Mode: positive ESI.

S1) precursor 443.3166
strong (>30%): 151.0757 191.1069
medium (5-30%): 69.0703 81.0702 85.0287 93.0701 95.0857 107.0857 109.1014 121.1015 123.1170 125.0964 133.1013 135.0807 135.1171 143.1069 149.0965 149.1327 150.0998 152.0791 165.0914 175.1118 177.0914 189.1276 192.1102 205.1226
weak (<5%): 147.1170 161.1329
Composition C28H43O4+; not identified further. Class: Prenol lipids. Eluted at 4.6 min.

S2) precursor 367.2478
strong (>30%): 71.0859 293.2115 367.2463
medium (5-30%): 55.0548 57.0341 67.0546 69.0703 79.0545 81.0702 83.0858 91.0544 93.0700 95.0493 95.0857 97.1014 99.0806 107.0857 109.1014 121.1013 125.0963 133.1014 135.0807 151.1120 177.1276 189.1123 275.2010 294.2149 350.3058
Composition C21H35O5+; not identified further. Eluted at 4.6 min.

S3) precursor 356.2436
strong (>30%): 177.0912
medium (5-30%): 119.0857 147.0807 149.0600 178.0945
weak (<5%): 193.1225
Composition C19H34NO5+; not identified further. Class: Benzodioxoles. Eluted at 5.7 min.

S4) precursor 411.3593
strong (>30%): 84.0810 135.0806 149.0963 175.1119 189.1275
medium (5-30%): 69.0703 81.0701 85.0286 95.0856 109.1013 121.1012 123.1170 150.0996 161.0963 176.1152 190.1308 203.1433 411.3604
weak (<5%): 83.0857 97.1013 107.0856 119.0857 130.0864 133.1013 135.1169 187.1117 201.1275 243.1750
[M+H]+ of C24H46N2O3. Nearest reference: FA 18:1 amide of lysine; the fit is partial. Class: N-acyl amide. Eluted at 5.1 min.

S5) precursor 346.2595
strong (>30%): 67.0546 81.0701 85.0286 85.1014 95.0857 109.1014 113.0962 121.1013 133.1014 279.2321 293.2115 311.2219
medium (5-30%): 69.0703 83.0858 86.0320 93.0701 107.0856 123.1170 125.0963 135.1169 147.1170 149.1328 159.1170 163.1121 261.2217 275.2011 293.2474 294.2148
Lipid: CAR 11:0;O (C18H35NO5, [M+H]+). Eluted at 4.4 min.

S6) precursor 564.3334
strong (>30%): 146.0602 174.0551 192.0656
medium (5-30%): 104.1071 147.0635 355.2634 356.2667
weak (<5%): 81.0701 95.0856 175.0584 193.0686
Likely formula C34H45NO6 ([M+H]+, ion C34H46NO6+). Class: Steroids and steroid derivatives. Eluted at 4.9 min.
Possible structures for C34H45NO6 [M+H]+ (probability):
CC(CCC(=O)O)C1CCC2C3C(=O)CC4CC(OC(=O)CC5C(=O)Nc6ccccc65)CCC4(C)C3CCC12C (in silico), p=14%
CC(CCC(=O)O)C1CCC2C3CCC4CC(OC(=O)CC5C(=O)Nc6ccccc65)CCC4(C)C3CC(=O)C12C (in silico), p=5%
not listed, p=81%

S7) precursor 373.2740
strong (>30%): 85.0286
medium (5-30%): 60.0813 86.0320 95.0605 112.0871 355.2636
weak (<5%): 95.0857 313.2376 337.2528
Composition C24H37O3+; not identified further. Possibly formed in the source. Eluted at 4.9 min.

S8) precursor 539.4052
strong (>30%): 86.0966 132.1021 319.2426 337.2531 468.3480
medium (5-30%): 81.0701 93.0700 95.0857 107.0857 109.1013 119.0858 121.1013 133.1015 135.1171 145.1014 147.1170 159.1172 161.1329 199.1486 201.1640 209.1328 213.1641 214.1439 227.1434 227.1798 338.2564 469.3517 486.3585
Likely formula C30H51NO6 ([M+NH4]+, ion C30H55N2O6+). Class: Steroids and steroid derivatives. Eluted at 4.3 min.

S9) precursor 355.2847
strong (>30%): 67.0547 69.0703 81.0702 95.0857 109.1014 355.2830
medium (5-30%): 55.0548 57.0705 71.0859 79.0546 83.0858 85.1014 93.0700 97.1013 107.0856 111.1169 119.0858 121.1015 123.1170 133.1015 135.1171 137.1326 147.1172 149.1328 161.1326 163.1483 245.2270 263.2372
Composition C21H39O4+; not identified further. Class: Fatty Acyls. Eluted at 5.5 min.

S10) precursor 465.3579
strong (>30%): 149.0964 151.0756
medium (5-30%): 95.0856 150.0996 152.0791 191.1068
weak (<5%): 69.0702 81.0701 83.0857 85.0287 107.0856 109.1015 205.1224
Composition C28H49O5+; not identified further. Class: Prenol lipids. Eluted at 5.6 min.

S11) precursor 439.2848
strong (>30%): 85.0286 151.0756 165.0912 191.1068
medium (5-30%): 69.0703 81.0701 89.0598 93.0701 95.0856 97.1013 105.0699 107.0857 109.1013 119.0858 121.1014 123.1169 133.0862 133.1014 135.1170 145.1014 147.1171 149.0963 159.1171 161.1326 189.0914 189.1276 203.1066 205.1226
Likely formula C28H38O4 ([M+H]+, ion C28H39O4+). Eluted at 5.6 min.

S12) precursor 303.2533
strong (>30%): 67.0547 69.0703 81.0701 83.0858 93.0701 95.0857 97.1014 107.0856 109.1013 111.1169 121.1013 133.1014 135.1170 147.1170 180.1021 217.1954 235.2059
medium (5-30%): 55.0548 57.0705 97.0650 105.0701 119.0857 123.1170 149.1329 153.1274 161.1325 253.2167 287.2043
Likely formula C17H34O4 ([M+H]+, ion C17H35O4+). Class: Fatty Acyls. Eluted at 4.5 min.
Possible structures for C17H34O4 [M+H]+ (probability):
methyl 10,16-dihydroxyhexadecanoate, COC(=O)CCCCCCCCC(O)CCCCCCO, p=28%
methyl 9,16-dihydroxyhexadecanoate, COC(=O)CCCCCCCC(O)CCCCCCCO, p=14%
methyl 7,16-dihydroxyhexadecanoate, COC(=O)CCCCCC(O)CCCCCCCCCO, p=4%
methyl 8,16-dihydroxyhexadecanoate, COC(=O)CCCCCCC(O)CCCCCCCCO, p=3%
not listed, p=51%

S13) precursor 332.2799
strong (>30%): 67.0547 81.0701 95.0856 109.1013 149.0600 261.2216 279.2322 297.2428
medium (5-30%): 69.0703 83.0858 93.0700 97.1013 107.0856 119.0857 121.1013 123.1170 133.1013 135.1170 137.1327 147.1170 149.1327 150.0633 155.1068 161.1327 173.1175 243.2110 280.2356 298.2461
Likely formula C18H34O4 ([M+NH4]+, ion C18H38NO4+). Eluted at 4.4 min.

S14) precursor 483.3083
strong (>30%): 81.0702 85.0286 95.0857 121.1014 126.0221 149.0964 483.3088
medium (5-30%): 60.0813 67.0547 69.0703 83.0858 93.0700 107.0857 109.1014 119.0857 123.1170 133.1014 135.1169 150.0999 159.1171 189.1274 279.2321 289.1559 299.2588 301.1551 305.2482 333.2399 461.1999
Likely formula C28H44O5 ([M+Na]+, ion C28H44NaO5+). Another ion of the same compound would help confirm this. Eluted at 4.6 min.

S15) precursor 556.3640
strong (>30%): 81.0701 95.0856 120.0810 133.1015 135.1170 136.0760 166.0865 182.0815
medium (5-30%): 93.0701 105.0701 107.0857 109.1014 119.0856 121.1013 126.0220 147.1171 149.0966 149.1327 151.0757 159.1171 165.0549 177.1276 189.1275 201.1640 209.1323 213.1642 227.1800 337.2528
Likely formula C33H49NO6 ([M+H]+, ion C33H50NO6+). Class: Steroids and steroid derivatives. Eluted at 4.4 min.

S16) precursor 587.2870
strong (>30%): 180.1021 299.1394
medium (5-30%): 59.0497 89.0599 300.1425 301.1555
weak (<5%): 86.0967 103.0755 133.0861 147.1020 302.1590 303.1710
Composition C33H39N4O6+; not identified further. Class: Tetrapyrroles and derivatives. Eluted at 5.7 min.

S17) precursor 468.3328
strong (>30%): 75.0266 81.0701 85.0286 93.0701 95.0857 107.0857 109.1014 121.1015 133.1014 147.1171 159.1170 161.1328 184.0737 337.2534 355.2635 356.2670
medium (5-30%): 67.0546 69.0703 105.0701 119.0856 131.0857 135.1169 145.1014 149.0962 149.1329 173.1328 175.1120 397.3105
acylcarnitine; CAR 19:3;O2; C26H45NO6; [M+H]+. The places of the oxygens and of any double bond are not determined. Eluted at 4.5 min.

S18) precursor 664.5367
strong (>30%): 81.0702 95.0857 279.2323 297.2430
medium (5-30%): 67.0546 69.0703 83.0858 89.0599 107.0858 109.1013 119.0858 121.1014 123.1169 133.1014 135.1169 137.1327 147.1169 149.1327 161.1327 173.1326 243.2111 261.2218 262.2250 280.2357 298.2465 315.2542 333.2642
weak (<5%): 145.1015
Likely formula C36H70O9 ([M+NH4]+, ion C36H74NO9+). Class: Fatty Acyls. Eluted at 4.7 min.

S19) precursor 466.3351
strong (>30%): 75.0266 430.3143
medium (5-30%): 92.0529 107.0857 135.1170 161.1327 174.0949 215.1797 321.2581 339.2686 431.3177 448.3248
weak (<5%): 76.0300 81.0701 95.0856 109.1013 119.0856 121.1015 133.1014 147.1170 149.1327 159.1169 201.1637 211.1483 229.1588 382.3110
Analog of Met-DCA (CSCCC(NC(=O)CCC(C)C1CCC2C3CCC4CC(O)CCC4(C)C3CC(O)C12C)C(=O)O); mass difference -58.0055, -C2H2O2. Formula C27H47NO3S, [M+H]+. The formula is firmer than the structure. Eluted at 4.9 min.

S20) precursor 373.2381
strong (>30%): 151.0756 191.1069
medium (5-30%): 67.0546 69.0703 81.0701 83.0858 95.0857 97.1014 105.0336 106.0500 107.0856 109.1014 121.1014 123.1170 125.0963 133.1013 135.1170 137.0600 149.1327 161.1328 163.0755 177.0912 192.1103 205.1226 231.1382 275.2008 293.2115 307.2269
Composition C23H33O4+; not identified further. Eluted at 5.4 min.

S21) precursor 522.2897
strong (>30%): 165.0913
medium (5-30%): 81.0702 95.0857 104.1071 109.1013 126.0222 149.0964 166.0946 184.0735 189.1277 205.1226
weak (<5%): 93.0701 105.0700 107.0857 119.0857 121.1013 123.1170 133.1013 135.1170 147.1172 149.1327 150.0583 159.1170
Composition C28H44NO6S+; not identified further. Eluted at 4.7 min.

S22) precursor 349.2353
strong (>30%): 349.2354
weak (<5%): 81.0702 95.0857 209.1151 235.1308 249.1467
Composition C19H34NaO4+; not identified further. Eluted at 5.5 min.

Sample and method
Species: Mus musculus
Instrument: Q Exactive
Preparation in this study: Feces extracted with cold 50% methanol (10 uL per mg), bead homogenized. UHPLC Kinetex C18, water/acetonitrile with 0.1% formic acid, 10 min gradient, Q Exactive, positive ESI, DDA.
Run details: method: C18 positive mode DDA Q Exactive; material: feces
Study: Maternal Infant Mouse Antibiotics
Keywords: antibiotics, milk
MassIVE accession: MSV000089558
